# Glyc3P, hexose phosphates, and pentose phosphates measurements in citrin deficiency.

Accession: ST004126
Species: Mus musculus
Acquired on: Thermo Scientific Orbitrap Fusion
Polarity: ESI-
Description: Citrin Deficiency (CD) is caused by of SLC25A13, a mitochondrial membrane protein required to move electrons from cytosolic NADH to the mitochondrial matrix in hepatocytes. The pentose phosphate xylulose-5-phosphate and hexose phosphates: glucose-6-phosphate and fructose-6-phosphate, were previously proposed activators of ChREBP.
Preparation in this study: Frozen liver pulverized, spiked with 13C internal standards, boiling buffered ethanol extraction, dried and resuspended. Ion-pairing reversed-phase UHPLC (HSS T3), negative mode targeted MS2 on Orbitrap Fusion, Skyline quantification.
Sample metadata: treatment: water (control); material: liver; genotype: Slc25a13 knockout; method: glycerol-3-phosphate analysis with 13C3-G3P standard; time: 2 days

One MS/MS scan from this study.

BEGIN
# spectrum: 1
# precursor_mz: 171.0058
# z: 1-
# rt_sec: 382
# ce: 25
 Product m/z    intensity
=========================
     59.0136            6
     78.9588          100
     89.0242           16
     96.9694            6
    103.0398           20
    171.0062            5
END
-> Main product ions: 96.9694 H2O4P-, 89.0242 C3H5O3-, 78.9588 O3P-, 59.0136 C2H3O2-. C3H8O6P-; most likely C3H9O6P as [M-H]-. No structure assigned. Estimated probability 0.91.
Ranked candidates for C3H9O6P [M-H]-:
  Glycerol 3-phosphate, O=P(O)(O)OCC(O)CO: 0.24
  Glycerol 2-phosphate, O=P(O)(O)OC(CO)CO: 0.10
  1,1-dihydroxypropan-2-yl dihydrogen phosphate, CC(OP(=O)(O)O)C(O)O: 0.06
  2-hydroperoxypropyl dihydrogen phosphate, CC(COP(=O)(O)O)OO: 0.04
  1,2-dihydroxypropyl dihydrogen phosphate, CC(O)C(O)OP(=O)(O)O: 0.04
  other: 0.52
